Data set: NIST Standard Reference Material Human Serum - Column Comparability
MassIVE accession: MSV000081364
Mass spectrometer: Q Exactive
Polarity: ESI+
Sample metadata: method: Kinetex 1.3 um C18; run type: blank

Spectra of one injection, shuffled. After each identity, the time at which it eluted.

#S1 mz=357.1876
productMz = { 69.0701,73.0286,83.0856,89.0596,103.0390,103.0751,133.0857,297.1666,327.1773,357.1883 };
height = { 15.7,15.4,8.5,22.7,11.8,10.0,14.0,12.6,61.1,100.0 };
ann = ["C5H9+","C3H5O2+","C6H11+","C4H9O2+","C4H7O3+","C5H11O2+","C6H13O3+","C14H26NaO5+ loss of C2H4O2","C15H28NaO6+ loss of CH2O","C16H30NaO7+ precursor"]
-> C16H30NaO7+; most likely C16H30O7 as [M+Na]+. No structure assigned. This ion alone may not settle the call. Observed at 2.8 min.

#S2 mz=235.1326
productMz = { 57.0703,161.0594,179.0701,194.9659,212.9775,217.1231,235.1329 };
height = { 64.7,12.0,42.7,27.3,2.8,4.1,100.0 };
ann = ["C4H9+","C10H9O2+ loss of C4H10O","C10H11O3+ loss of C4H8","","","C14H17O2+ loss of H2O","C14H19O3+ precursor"]
-> C14H19O3+; most likely C14H18O3 as [M+H]+. No structure assigned. Observed at 10.4 min.
Chance of each structure for C14H18O3 [M+H]+: 7-tert-butyl-5,8-dihydroxy-3,4-dihydro-2H-naphthalen-1-one, CC(C)(C)c1cc(O)c2c(c1O)C(=O)CCC2: 0.06 | 1-(3-acetyl-5-tert-butyl-2-hydroxyphenyl)ethanone, CC(=O)c1cc(C(C)(C)C)cc(C(C)=O)c1O: 0.04 | CC(C)(C)c1cc(C(=O)O)c(O)c2c1CCC2: 0.04 | other: 0.86

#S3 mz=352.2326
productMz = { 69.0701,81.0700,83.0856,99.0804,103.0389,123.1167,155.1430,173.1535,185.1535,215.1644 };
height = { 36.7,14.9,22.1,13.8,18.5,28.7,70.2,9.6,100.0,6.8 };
ann = ["C5H9+","C6H9+","C6H11+","C6H11O+","C4H7O3+","C9H15+","C10H19O+","C10H21O2+","C11H21O2+","C12H23O3+"]
-> C16H34NO7+; most likely C16H30O7 as [M+NH4]+. No structure assigned. Likely class: Carboxylic acids and derivatives. Observed at 2.8 min.

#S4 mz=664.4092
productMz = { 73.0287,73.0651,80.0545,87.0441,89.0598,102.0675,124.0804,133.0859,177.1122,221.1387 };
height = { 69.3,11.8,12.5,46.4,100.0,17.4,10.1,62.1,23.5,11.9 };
ann = ["C3H5O2+","C4H9O+","","C4H7O2+","C4H9O2+","","","C6H13O3+","C8H17O4+","C10H21O5+"]
-> C29H62NO15+; most likely C29H58O15 as [M+NH4]+. No structure assigned. Observed at 3.2 min.
Chance of each structure for C29H58O15 [M+NH4]+: CCOC(=O)CCOCCOCCOCCOCCOCCOCCOCCOCCOCCOCCOCCOCCO: 0.14 | CC1(C)OCC(COCOCCOCCOCCOCCOCCOCCOCCOCCOCCOCCOCCO)O1: 0.07 | OCCOCCOCCOCCOCCOCCOCCOCCOCCOCCOCCOCCOCCOCC1CO1: 0.04 | other: 0.75

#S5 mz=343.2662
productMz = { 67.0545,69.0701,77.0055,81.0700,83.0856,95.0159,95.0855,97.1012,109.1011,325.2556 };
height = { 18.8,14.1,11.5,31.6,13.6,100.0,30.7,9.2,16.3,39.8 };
ann = ["C5H7+","C5H9+","C2H5OS+","C6H9+","C6H11+","C2H7O2S+","C7H11+","C7H13+","C8H13+","C20H37OS+ loss of H2O"]
-> Best ion formula, uncertain: C20H39O2S+. Observed at 2.4 min.

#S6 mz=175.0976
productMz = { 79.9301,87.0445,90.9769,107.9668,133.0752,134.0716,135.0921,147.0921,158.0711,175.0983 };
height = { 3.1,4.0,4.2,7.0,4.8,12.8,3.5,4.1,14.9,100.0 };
ann = ["","","","","C8H9N2+ loss of CH2N2","C7H8N3+ loss of C2H3N","C8H11N2+ loss of CN2","","C9H8N3+ loss of NH3","C9H11N4+ precursor"]
-> The ion is C9H11N4+. Observed at 4.5 min.

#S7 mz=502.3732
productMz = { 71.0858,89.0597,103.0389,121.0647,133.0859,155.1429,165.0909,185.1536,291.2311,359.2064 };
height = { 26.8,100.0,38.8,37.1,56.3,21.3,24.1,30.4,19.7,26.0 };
ann = ["C5H11+","","C4H7O3+","C8H9O+","","C10H19O+","C10H13O2+","C11H21O2+","","C18H31O7+"]
-> The ion is C27H52NO7+. Likely class: Benzene and substituted derivatives. Observed at 2.6 min.

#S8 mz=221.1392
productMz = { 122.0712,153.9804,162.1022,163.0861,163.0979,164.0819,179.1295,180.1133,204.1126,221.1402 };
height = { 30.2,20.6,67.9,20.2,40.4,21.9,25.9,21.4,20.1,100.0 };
ann = ["C6H8N3+ loss of C5H9NO","","C9H12N3+ loss of C2H5NO","C9H11N2O+ loss of C2H6N2","C8H11N4+ loss of C3H6O","C8H10N3O+ loss of C3H7N","C9H15N4+ loss of C2H2O","C9H14N3O+ loss of C2H3N","C11H14N3O+ loss of NH3","C11H17N4O+ precursor"]
-> The ion is C11H17N4O+. This ion alone may not settle the call. Observed at 5.8 min.

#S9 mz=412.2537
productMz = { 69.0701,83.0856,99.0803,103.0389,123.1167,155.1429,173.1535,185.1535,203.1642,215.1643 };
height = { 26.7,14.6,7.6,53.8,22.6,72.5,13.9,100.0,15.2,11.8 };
ann = ["C5H9+","C6H11+","C6H11O+","C4H7O3+","C9H15+","C10H19O+","C10H21O2+","C11H21O2+","C11H23O3+","C12H23O3+"]
-> C18H38NO9+; most likely C18H34O9 as [M+NH4]+. No structure assigned. Observed at 2.7 min.

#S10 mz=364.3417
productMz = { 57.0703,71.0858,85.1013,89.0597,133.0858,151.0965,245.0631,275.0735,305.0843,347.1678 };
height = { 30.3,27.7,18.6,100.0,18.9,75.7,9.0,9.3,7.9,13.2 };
ann = ["C4H9+","C5H11+","C6H13+","","","C6H15O4+","","","",""]
-> C20H46NO4+; most likely C20H42O4 as [M+NH4]+. No structure assigned. Likely class: Organooxygen compounds. Observed at 2.8 min.
Chance of each structure for C20H42O4 [M+NH4]+: 2-[2-(2-tetradecoxyethoxy)ethoxy]ethanol, CCCCCCCCCCCCCCOCCOCCOCCO: 0.52 | other: 0.48

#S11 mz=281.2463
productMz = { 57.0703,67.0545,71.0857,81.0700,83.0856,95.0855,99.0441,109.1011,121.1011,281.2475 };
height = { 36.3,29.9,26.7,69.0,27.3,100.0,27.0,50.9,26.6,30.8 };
ann = ["C4H9+","C5H7+","C5H11+","C6H9+","C6H11+","C7H11+","C5H7O2+","C8H13+","C9H13+","C18H33O2+ precursor"]
-> The ion is C18H33O2+. Observed at 2.4 min.

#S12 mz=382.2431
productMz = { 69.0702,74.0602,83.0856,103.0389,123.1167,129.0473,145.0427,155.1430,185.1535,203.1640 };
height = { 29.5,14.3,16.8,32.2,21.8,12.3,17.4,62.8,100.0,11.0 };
ann = ["C5H9+","","C6H11+","C4H7O3+","C9H15+","","","C10H19O+","C11H21O2+","C11H23O3+"]
-> C17H36NO8+; most likely C17H32O8 as [M+NH4]+. No structure assigned. Observed at 2.6 min.

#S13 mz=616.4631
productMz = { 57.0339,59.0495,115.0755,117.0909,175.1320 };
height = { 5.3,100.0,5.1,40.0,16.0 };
ann = ["C3H5O+","C3H7O+","C6H11O2+","C6H13O2+","C9H19O3+"]
-> [M+NH4]+ of C30H62O11: PPG (10), CC(O)COC(C)COC(C)COC(C)COC(C)COC(C)COC(C)COC(C)COC(C)COC(C)CO, or an isomer much like it. Likely class: Organooxygen compounds. Observed at 10.4 min.
Chance of each structure for C30H62O11 [M+NH4]+: PPG (10), CC(O)COC(C)COC(C)COC(C)COC(C)COC(C)COC(C)COC(C)COC(C)COC(C)CO: 0.41 | CC(O)COC(C)COC(C)COC(C)COC(C)COCC(C)OCC(C)OCC(C)OCC(C)OCC(C)O: 0.06 | other: 0.53

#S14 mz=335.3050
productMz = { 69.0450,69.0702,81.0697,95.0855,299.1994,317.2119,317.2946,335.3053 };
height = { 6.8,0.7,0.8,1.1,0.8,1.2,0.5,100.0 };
ann = ["C3H5N2+","C5H9+","C6H9+","C7H11+","","","C21H37N2+ loss of H2O","C21H39N2O+ precursor"]
-> C21H39N2O+; most likely C21H38N2O as [M+H]+. No structure assigned. Observed at 2.4 min.

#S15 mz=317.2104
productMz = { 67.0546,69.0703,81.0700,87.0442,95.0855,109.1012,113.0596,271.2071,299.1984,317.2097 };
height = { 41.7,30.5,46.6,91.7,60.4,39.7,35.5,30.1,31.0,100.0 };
ann = ["C5H7+","C5H9+","C6H9+","C4H7O2+","C7H11+","C8H13+","C6H9O2+","","","C20H29O3+ precursor"]
-> The ion is C20H29O3+. Observed at 2.5 min.

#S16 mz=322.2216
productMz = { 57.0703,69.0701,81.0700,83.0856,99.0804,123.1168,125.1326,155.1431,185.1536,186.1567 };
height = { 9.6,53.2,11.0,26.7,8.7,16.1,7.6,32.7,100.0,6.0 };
ann = ["C4H9+","C5H9+","C6H9+","C6H11+","C6H11O+","C9H15+","C9H17+","C10H19O+","C11H21O2+",""]
-> C15H32NO6+; most likely C15H28O6 as [M+NH4]+. No structure assigned. Observed at 2.5 min.
Chance of each structure for C15H28O6 [M+NH4]+: 9-(acetyloxymethoxy)nonoxymethyl acetate, CC(=O)OCOCCCCCCCCCOCOC(C)=O: 0.13 | other: 0.87

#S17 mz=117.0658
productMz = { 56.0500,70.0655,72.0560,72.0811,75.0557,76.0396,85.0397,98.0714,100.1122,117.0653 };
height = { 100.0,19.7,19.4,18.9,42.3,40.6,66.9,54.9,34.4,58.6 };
ann = ["C3H6N+ loss of CH3NO2","","","","C2H7N2O+ loss of C2H2O","C2H6NO2+ loss of C2H3N","C3H5N2O+ loss of CH4O","","","C4H9N2O2+ precursor"]
-> The ion is C4H9N2O2+. Observed at 4.7 min.

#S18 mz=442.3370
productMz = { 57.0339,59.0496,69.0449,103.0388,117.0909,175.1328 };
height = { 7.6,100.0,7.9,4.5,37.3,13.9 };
ann = ["C3H5O+","C3H7O+","","C4H7O3+","C6H13O2+","C9H19O3+"]
-> [M+NH4]+ of C21H44O8: PPG (7), CC(O)COC(C)COC(C)COC(C)COC(C)COC(C)COC(C)CO, or an isomer much like it. Likely class: Organooxygen compounds. Observed at 2.2 min.
Chance of each structure for C21H44O8 [M+NH4]+: PPG (7), CC(O)COC(C)COC(C)COC(C)COC(C)COC(C)COC(C)CO: 0.43 | CC(O)COCC(C)OCC(C)OCC(C)OCC(C)OCC(C)OCC(C)O: 0.03 | other: 0.54

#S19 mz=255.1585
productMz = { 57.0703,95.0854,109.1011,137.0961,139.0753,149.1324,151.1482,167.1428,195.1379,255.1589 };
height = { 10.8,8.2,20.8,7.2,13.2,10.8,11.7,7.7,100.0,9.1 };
ann = ["C4H9+","C7H11+","C8H13+","C9H13O+","C8H11O2+","C11H17+","C11H19+","C11H19O+ loss of C3H4O3","C12H19O2+ loss of C2H4O2","C14H23O4+ precursor"]
-> The ion is C14H23O4+. Observed at 2.3 min.

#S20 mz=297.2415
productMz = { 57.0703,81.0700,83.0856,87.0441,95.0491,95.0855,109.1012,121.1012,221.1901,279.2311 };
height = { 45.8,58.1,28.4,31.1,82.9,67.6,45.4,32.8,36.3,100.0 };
ann = ["C4H9+","C6H9+","C6H11+","C4H7O2+","C6H7O+","C7H11+","C8H13+","C9H13+","C15H25O+ loss of C3H8O2","C18H31O2+ loss of H2O"]
-> The ion is C18H33O3+. Observed at 2.5 min.

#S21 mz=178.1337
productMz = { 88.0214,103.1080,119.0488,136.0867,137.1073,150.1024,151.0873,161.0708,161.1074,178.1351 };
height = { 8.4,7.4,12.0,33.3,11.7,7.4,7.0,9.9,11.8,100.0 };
ann = ["","","","C7H10N3+ loss of C3H6","C8H13N2+ loss of C2H3N","C8H12N3+ loss of C2H4","","","C10H13N2+ loss of NH3","C10H16N3+ precursor"]
-> The ion is C10H16N3+. Observed at 4.7 min.

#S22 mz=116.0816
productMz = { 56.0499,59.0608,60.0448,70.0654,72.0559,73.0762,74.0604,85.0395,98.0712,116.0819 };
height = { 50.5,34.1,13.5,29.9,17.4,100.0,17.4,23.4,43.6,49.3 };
ann = ["C3H6N+ loss of CH4N2O","C2H7N2+ loss of C2H3NO","C2H6NO+ loss of C2H4N2","","","C3H9N2+ loss of HNCO","C3H8NO+ loss of CH2N2","C3H5N2O+ loss of CH5N","C4H8N3+ loss of H2O","C4H10N3O+ precursor"]
-> C4H10N3O+; most likely C4H9N3O as [M+H]+. No structure assigned. Observed at 5.4 min.
Chance of each structure for C4H9N3O [M+H]+: CN1C(=N)NCC1O (in silico): 0.07 | 2-amino-1-methyl-4,5-dihydroimidazol-4-ol, CN1CC(O)N=C1N: 0.05 | N,5-dimethyl-1,3,4-oxadiazolidin-2-imine, CN=C1NNC(C)O1: 0.03 | other: 0.85

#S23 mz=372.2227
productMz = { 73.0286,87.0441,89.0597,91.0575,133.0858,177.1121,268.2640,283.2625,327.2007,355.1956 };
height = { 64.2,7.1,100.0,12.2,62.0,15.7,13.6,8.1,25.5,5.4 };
ann = ["C3H5O2+","C4H7O2+","C4H9O2+","","C6H13O3+","C8H17O4+","","","C14H31O8+ loss of CH3NO","C15H31O9+ loss of NH3"]
-> C15H34NO9+; most likely C15H30O9 as [M+NH4]+. No structure assigned. Likely class: Carboxylic acids and derivatives. Observed at 2.7 min.
Chance of each structure for C15H30O9 [M+NH4]+: O=COCCOCCOCCOCCOCCOCCOCCO (in silico): 0.22 | O=C(O)CCOCCOCCOCCOCCOCCOCCO: 0.05 | other: 0.73

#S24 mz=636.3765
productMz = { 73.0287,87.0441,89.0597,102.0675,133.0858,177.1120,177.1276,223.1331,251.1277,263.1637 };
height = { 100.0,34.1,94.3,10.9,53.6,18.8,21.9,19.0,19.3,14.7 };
ann = ["C3H5O2+","C4H7O2+","C4H9O2+","","C6H13O3+","C8H17O4+","C12H17O+","C13H19O3+","C14H19O4+","C16H23O3+"]
-> C27H58NO15+; most likely C27H54O15 as [M+NH4]+. No structure assigned. Likely class: Carboxylic acids and derivatives. Observed at 3.0 min.
Chance of each structure for C27H54O15 [M+NH4]+: O=C(O)CCOCCOCCOCCOCCOCCOCCOCCOCCOCCOCCOCCOCCO: 0.16 | O=COCCOCCOCCOCCOCCOCCOCCOCCOCCOCCOCCOCCOCCO (in silico): 0.11 | COC(=O)COCCOCCOCCOCCOCCOCCOCCOCCOCCOCCOCCOCCO: 0.07 | other: 0.66

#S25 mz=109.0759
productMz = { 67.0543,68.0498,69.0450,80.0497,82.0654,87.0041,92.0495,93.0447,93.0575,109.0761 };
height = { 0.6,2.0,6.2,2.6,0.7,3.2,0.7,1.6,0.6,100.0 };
ann = ["C5H7+ loss of CH2N2","C4H6N+ loss of C2H3N","C3H5N2+ loss of C3H4","C5H6N+ loss of CH3N","C5H8N+ loss of HCN","","C6H6N+ loss of NH3","C5H5N2+ loss of CH4","","C6H9N2+ precursor"]
-> The ion is C6H9N2+. Observed at 3.6 min.

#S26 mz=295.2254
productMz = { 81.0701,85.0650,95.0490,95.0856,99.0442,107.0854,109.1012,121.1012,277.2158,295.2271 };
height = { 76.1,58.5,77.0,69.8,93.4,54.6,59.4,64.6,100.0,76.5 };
ann = ["C6H9+","C5H9O+","C6H7O+","C7H11+","C5H7O2+","C8H11+","C8H13+","C9H13+","C18H29O2+ loss of H2O","C18H31O3+ precursor"]
-> The ion is C18H31O3+. Observed at 2.3 min.

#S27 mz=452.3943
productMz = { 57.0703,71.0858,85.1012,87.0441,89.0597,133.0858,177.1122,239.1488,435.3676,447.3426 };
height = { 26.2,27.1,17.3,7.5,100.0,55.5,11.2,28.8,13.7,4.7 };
ann = ["C4H9+","C5H11+","C6H13+","C4H7O2+","","","","C10H23O6+","C24H51O6+ loss of NH3",""]
-> C24H54NO6+; most likely C24H50O6 as [M+NH4]+. No structure assigned. Likely class: Organooxygen compounds. Observed at 2.8 min.
Chance of each structure for C24H50O6 [M+NH4]+: CCCCCCCCCCCCCCOCCOCCOCCOCCOCCO: 0.51 | other: 0.49

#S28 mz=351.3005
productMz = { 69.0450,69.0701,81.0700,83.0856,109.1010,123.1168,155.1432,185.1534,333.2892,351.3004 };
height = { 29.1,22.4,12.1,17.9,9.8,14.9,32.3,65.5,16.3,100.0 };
ann = ["C3H5N2+","C5H9+","C6H9+","C6H11+","C8H13+","C9H15+","C10H19O+","C11H21O2+","C21H37N2O+ loss of H2O","C21H39N2O2+ precursor"]
-> C21H39N2O2+; most likely C21H38N2O2 as [M+H]+. No structure assigned. Observed at 2.4 min.

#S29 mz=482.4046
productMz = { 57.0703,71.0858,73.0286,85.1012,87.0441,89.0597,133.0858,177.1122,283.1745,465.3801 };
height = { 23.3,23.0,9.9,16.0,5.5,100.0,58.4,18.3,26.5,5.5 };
ann = ["C4H9+","C5H11+","C3H5O2+","C6H13+","C4H7O2+","","","","C12H27O7+","C25H53O7+ loss of NH3"]
-> C25H56NO7+; most likely C25H52O7 as [M+NH4]+. No structure assigned. Likely class: Organooxygen compounds. Observed at 2.7 min.
Chance of each structure for C25H52O7 [M+NH4]+: CCCCCCCCCCCCCOCCOCCOCCOCCOCCOCCO: 0.30 | CC(C)CCCCCCCCCCOCCOCCOCCOCCOCCOCCO: 0.11 | other: 0.59
